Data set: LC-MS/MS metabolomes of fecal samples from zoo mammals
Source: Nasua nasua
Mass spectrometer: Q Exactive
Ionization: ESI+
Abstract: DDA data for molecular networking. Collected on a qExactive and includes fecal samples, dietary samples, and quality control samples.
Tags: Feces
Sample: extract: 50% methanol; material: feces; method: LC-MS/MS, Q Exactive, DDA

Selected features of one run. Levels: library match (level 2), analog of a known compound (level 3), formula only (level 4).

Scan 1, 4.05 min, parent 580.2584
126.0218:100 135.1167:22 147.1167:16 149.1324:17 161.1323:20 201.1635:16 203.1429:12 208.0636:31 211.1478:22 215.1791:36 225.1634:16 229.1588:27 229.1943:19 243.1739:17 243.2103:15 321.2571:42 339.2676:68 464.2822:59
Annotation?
[M+H]+ of C26H45NO9S2; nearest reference N(CCS(=O)(=O)O)C(=O)CCC(C)C1CCC2C3CCC4CC(OS(=O)(=O)O)CCC4(C)C3CC(O)C12C, or a close isomer.
Annotated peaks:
  126.0218: C2H8NO3S+
  135.1167: C10H15+
  147.1167: C11H15+
  149.1324: C11H17+
  161.1323: C12H17+
  201.1635: C15H21+
  203.1429: C14H19O+
  208.0636: C7H14NO4S+
  211.1478: C16H19+
  215.1791: C16H23+
  225.1634: C17H21+
  229.1588: C16H21O+
  229.1943: C17H25+
  243.1739: C17H23O+
  243.2103: C18H27+
  321.2571: C24H33+
  339.2676: C24H35O+

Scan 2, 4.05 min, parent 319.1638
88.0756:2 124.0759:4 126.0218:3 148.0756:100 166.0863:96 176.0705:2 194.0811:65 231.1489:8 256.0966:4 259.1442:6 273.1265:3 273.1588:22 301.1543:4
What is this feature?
Ion C17H23N2O4+, likely [M+H]+ of C17H22N2O4; structure open. Estimated probability 0.95.
Annotated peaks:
  148.0756: C9H10NO+
  166.0863: C9H12NO2+
  194.0811: C10H12NO3+
  231.1489: C14H19N2O+ loss of C3H4O3
  256.0966: C15H14NO3+ loss of C2H9NO
  259.1442: C15H19N2O2+ loss of C2H4O2
  273.1588: C16H21N2O2+ loss of CH2O2
  301.1543: C17H21N2O3+ loss of H2O

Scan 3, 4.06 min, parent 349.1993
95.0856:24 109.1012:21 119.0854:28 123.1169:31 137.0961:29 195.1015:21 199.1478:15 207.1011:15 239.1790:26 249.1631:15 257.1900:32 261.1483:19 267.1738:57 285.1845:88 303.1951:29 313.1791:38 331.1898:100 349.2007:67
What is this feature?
Composition C20H29O5+; not identified further. Estimated probability 1.00.
Annotated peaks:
  95.0856: C7H11+
  109.1012: C8H13+
  119.0854: C9H11+
  123.1169: C9H15+
  137.0961: C9H13O+
  195.1015: C11H15O3+
  199.1478: C15H19+
  207.1011: C12H15O3+
  239.1790: C18H23+
  249.1631: C19H21+
  257.1900: C18H25O+ loss of C2H4O4
  261.1483: C16H21O3+ loss of C4H8O2
  267.1738: C19H23O+ loss of CH6O4
  285.1845: C19H25O2+ loss of CH2O2 + H2O
  303.1951: C19H27O3+ loss of CH2O2
  313.1791: C20H25O3+ loss of 2 H2O
  331.1898: C20H27O4+ loss of H2O
  349.2007: C20H29O5+ precursor

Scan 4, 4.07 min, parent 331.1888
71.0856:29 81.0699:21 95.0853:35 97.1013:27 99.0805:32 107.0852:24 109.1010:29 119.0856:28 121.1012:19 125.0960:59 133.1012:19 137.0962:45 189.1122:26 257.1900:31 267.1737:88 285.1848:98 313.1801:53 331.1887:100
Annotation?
Composition C20H27O4+; not identified further. Estimated probability 0.99. Co-elutes with 3, which gives this ion as a fragment: possibly formed in the source.
Annotated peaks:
  71.0856: C5H11+
  81.0699: C6H9+
  95.0853: C7H11+
  97.1013: C7H13+
  99.0805: C6H11O+
  107.0852: C8H11+
  109.1010: C8H13+
  119.0856: C9H11+
  121.1012: C9H13+
  125.0960: C8H13O+
  133.1012: C10H13+
  137.0962: C9H13O+
  189.1122: C9H17O4+
  257.1900: C18H25O+ loss of C2H2O3
  267.1737: C19H23O+ loss of CH2O2 + H2O
  285.1848: C19H25O2+ loss of CH2O2
  313.1801: C20H25O3+ loss of H2O
  331.1887: C20H27O4+ precursor

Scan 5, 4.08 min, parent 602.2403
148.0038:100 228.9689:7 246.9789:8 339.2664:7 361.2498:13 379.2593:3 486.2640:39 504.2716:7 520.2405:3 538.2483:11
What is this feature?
C26H45NO9S2, [M+Na]+: CC(CCC(=O)NCCS(=O)(=O)O)C1CCC2C3CCC4CC(OS(=O)(=O)O)CCC4(C)C3CC(O)C12C or an isomer (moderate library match). Alternative with the same formula: CC(CCC(=O)NCCS(=O)(=O)O)C1CCC2C3C(O)CC4CC(OS(=O)(=O)O)CCC4(C)C3CCC12C.
Annotated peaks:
  339.2664: C22H36NaO+
  486.2640: C25H42O7S+•

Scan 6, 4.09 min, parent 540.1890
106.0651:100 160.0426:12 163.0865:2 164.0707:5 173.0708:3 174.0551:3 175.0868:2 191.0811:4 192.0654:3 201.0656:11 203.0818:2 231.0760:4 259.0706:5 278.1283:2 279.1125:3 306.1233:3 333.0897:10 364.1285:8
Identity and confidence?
Ion C26H30N5O6S+, likely [M+H]+ of C26H29N5O6S; structure open. Likely class: Peptidomimetics. Estimated probability 0.97.
Annotated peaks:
  106.0651: C7H8N+
  160.0426: C6H10NO2S+
  164.0707: C9H10NO2+
  191.0811: C10H11N2O2+

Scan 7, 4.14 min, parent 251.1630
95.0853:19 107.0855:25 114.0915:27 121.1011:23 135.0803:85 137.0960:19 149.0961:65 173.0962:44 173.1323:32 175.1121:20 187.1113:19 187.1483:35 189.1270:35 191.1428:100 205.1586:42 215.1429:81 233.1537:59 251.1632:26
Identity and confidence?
Composition C15H23O3+; not identified further. Estimated probability 1.00.
Annotated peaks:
  95.0853: C7H11+
  107.0855: C8H11+
  121.1011: C9H13+
  135.0803: C9H11O+
  137.0960: C9H13O+
  149.0961: C10H13O+
  173.0962: C12H13O+ loss of C3H10O2
  173.1323: C13H17+ loss of C2H6O3
  175.1121: C12H15O+ loss of C3H8O2
  187.1113: C13H15O+ loss of C2H8O2
  187.1483: C14H19+ loss of CH2O2 + H2O
  189.1270: C13H17O+ loss of C2H6O2
  191.1428: C13H19O+ loss of C2H4O2
  205.1586: C14H21O+ loss of CH2O2
  215.1429: C15H19O+ loss of 2 H2O
  233.1537: C15H21O2+ loss of H2O
  251.1632: C15H23O3+ precursor

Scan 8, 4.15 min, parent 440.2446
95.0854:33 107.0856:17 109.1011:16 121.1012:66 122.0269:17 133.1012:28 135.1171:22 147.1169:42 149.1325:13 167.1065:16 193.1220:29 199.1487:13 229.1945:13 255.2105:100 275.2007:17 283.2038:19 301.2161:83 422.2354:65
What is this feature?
Composition C23H38NO5S+; not identified further. Estimated probability 1.00.
Annotated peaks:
  95.0854: C7H11+
  107.0856: C8H11+
  109.1011: C8H13+
  121.1012: C9H13+
  122.0269: C3H8NO2S+
  133.1012: C10H13+
  135.1171: C10H15+
  147.1169: C11H15+
  149.1325: C11H17+
  167.1065: C10H15O2+
  193.1220: C12H17O2+
  199.1487: C15H19+
  229.1945: C17H25+
  255.2105: C19H27+
  275.2007: C18H27O2+
  301.2161: C20H29O2+
  422.2354: C23H36NO4S+ loss of H2O

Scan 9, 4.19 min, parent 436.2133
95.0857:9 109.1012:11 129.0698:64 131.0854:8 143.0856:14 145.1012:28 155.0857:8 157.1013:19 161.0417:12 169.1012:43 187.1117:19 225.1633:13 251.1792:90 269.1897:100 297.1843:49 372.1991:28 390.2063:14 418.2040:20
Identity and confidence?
Ion C23H34NO5S+, likely [M+H]+ of C23H33NO5S; structure open. Estimated probability 0.82.
Annotated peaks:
  95.0857: C7H11+
  109.1012: C8H13+
  129.0698: C10H9+
  131.0854: C10H11+
  143.0856: C11H11+
  145.1012: C11H13+
  155.0857: C12H11+
  157.1013: C12H13+
  161.0417: C10H9S+
  169.1012: C13H13+
  187.1117: C13H15O+
  225.1633: C17H21+
  251.1792: C19H23+
  269.1897: C19H25O+
  297.1843: C20H25O2+
  372.1991: C22H30NO2S+ loss of CH2O2 + H2O
  418.2040: C23H32NO4S+ loss of H2O

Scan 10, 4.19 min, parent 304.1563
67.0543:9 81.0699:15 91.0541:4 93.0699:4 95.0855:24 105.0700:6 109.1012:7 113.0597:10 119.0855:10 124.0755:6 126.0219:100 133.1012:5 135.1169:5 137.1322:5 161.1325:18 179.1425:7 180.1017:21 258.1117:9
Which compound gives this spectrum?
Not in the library, but it fragments like FA 18:2 amide of taurine offset by -84.0939 = -C6H12. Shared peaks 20, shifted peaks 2. So [M+H]+ of C14H25NO4S. Likely change: C6H12 fewer (shorter chain). The formula is firmer than the structure.
Annotated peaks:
  67.0543: C5H7+
  81.0699: C6H9+
  91.0541: C7H7+
  93.0699: C7H9+
  95.0855: C7H11+
  105.0700: C8H9+
  109.1012: C8H13+
  119.0855: C9H11+
  126.0219: C2H8NO3S+
  133.1012: C10H13+
  135.1169: C10H15+
  137.1322: C10H17+
  161.1325: C12H17+
  179.1425: C12H19O+

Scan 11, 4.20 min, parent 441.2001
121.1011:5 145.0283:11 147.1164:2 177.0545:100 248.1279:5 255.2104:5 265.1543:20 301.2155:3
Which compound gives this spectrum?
Diferuloyl putrescine, COc1cc(C=CC(=O)NCCCCNC(=O)C=Cc2ccc(O)c(OC)c2)ccc1O; C24H28N2O6, [M+H]+. No standard was run. Likely class: Cinnamic acids and derivatives. Estimated probability 0.93.
Annotated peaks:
  121.1011: C9H13+
  145.0283: C9H5O2+
  177.0545: C10H9O3+ feruloyl acylium
  248.1279: C14H18NO3+ from *CCCCNC(=O)C=Cc1ccc(O)c(OC)c1
  265.1543: C14H21N2O3+ from *NCCCCNC(=O)C=Cc1ccc(O)c(OC)c1
Structure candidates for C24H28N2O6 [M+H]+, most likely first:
  Diferuloyl putrescine, COc1cc(C=CC(=O)NCCCCNC(=O)C=Cc2ccc(O)c(OC)c2)ccc1O, p=93%
  not listed, p=7%

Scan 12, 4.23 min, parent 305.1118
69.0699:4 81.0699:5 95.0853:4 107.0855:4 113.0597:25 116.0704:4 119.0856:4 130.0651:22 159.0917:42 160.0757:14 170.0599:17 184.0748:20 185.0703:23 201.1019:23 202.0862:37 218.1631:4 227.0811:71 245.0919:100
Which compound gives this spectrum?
Ion C15H17N2O5+, likely [M+H]+ of C15H16N2O5; structure open. Likely class: Carboxylic acids and derivatives. Estimated probability 0.96.
Annotated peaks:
  81.0699: C6H9+
  107.0855: C8H11+
  113.0597: C6H9O2+
  130.0651: C9H8N+
  159.0917: C10H11N2+
  160.0757: C10H10NO+
  170.0599: C11H8NO+
  184.0748: C12H10NO+
  185.0703: C11H9N2O+
  201.1019: C12H13N2O+
  202.0862: C12H12NO2+
  227.0811: C13H11N2O2+ loss of C2H6O3
  245.0919: C13H13N2O3+ loss of C2H4O2

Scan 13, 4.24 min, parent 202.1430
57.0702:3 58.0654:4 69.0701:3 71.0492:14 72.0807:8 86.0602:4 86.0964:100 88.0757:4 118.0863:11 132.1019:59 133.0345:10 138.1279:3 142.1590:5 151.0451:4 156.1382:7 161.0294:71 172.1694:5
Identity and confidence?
Ion C10H20NO3+, likely [M+H]+ of C10H19NO3; structure open. Likely class: Carboxylic acids and derivatives. Estimated probability 0.99.
Annotated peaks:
  71.0492: C4H7O+
  72.0807: C4H10N+
  86.0964: C5H12N+
  118.0863: C5H12NO2+ loss of C5H8O
  132.1019: C6H14NO2+ loss of C4H6O
  156.1382: C9H18NO+ loss of CH2O2

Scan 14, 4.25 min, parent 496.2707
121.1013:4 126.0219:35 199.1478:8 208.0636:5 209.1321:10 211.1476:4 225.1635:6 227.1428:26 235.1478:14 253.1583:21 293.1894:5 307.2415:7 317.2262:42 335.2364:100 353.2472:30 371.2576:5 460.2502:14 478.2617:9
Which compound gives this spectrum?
Composition C26H42NO6S+; not identified further. Likely class: Steroids and steroid derivatives. Estimated probability 1.00.
Annotated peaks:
  121.1013: C9H13+
  126.0219: C2H8NO3S+
  199.1478: C15H19+
  208.0636: C7H14NO4S+
  209.1321: C16H17+
  211.1476: C16H19+
  225.1635: C17H21+
  227.1428: C16H19O+
  235.1478: C18H19+
  253.1583: C18H21O+
  307.2415: C23H31+
  317.2262: C24H29+
  335.2364: C24H31O+
  353.2472: C24H33O2+
  371.2576: C24H35O3+
  460.2502: C26H38NO4S+ loss of 2 H2O
  478.2617: C26H40NO5S+ loss of H2O

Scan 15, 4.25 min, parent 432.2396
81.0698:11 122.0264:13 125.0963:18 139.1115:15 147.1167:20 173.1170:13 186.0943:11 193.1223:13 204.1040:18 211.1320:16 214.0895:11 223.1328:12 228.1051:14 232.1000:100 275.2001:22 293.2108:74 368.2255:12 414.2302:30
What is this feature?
Ion formula probably C21H38NO6S+. Estimated probability 0.69.
Annotated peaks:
  81.0698: C6H9+
  122.0264: C3H8NO2S+
  125.0963: C8H13O+
  139.1115: C9H15O+
  147.1167: C11H15+
  173.1170: C9H17O3+
  186.0943: C9H16NOS+
  193.1223: C12H17O2+
  211.1320: C12H19O3+
  214.0895: C10H16NO2S+
  223.1328: C13H19O3+
  228.1051: C11H18NO2S+
  232.1000: C10H18NO3S+
  275.2001: C18H27O2+
  293.2108: C18H29O3+
  368.2255: C20H34NO3S+ loss of CH2O2 + H2O
  414.2302: C21H36NO5S+ loss of H2O

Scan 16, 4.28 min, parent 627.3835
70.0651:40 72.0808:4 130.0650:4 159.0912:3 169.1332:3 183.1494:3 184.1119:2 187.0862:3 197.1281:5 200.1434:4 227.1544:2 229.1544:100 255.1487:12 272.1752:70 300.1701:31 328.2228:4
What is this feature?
Composition C33H51N6O6+; not identified further. Estimated probability 0.99.
Annotated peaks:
  70.0651: C4H8N+
  197.1281: C10H17N2O2+
  229.1544: C11H21N2O3+
  255.1487: C16H19N2O+
  272.1752: C16H22N3O+
  300.1701: C17H22N3O2+
  328.2228: C16H30N3O4+

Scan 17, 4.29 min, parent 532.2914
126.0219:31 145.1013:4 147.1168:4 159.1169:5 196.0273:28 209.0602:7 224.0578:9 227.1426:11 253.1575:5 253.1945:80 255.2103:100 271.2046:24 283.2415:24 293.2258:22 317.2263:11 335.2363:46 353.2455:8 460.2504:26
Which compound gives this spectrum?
Ion C26H46NO8S+, likely [M+H]+ of C26H45NO8S; structure open. Likely class: Steroids and steroid derivatives. Estimated probability 0.99.
Annotated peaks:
  126.0219: C2H8NO3S+
  145.1013: C11H13+
  147.1168: C11H15+
  159.1169: C12H15+
  196.0273: C5H10NO5S+
  209.0602: C14H9O2+
  224.0578: C7H14NO5S+
  227.1426: C16H19O+
  253.1945: C19H25+
  255.2103: C19H27+
  271.2046: C19H27O+
  283.2415: C21H31+
  317.2263: C24H29+
  335.2363: C24H31O+
  460.2504: C26H38NO4S+ loss of H8O4

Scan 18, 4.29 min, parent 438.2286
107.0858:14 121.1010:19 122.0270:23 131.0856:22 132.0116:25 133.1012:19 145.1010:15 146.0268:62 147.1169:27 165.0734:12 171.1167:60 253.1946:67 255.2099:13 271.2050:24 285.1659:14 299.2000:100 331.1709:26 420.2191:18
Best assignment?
Ion C23H36NO5S+, likely [M+H]+ of C23H35NO5S; structure open. Estimated probability 0.76.
Annotated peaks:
  107.0858: C8H11+
  121.1010: C9H13+
  122.0270: C3H8NO2S+
  131.0856: C10H11+
  132.0116: C4H6NO2S+
  133.1012: C10H13+
  145.1010: C11H13+
  146.0268: C5H8NO2S+
  147.1169: C11H15+
  165.0734: C10H13S+
  171.1167: C13H15+
  253.1946: C19H25+
  255.2099: C19H27+
  271.2050: C19H27O+
  299.2000: C20H27O2+
  420.2191: C23H34NO4S+ loss of H2O

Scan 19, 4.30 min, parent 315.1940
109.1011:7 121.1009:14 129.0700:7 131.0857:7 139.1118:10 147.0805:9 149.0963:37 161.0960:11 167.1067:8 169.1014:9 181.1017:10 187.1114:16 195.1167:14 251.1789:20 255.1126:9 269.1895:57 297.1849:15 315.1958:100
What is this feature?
Composition C20H27O3+; not identified further. Estimated probability 1.00.
Annotated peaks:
  109.1011: C8H13+
  121.1009: C9H13+
  129.0700: C10H9+
  131.0857: C10H11+
  139.1118: C9H15O+
  147.0805: C10H11O+
  149.0963: C10H13O+
  161.0960: C11H13O+
  167.1067: C10H15O2+
  169.1014: C13H13+
  181.1017: C14H13+
  187.1114: C13H15O+
  195.1167: C15H15+
  251.1789: C19H23+ loss of CH2O2 + H2O
  269.1895: C19H25O+ loss of CH2O2
  297.1849: C20H25O2+ loss of H2O
  315.1958: C20H27O3+ precursor
Structure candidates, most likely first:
  CC(C)c1ccc2c(c1)C(=O)CC1C(C)(C(=O)O)CCCC21C as [M+H]+, p=14%
  CC(C)(O)c1ccc2c(c1)C(O)CC1C(C)(C(=O)O)CCCC21C as [M+H-H2O]+, p=6%
  not listed, p=80%

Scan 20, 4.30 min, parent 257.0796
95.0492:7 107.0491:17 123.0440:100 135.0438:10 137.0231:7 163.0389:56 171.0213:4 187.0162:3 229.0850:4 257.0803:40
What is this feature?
Putatively Dihydrodaidzein (C15H12O4, [M+H]+): O=C1c2ccc(O)cc2OCC1c1ccc(O)cc1. Belongs to Isoflavonoids.
Annotated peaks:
  95.0492: C6H7O+ from *c1ccc(O)cc1
  107.0491: C7H7O+
  123.0440: C7H7O2+
  135.0438: C8H7O2+
  137.0231: C7H5O3+
  163.0389: C9H7O3+ from *C1COc2cc(O)ccc2C1=O
  229.0850: C14H13O3+ loss of CO
  257.0803: C15H13O4+ precursor
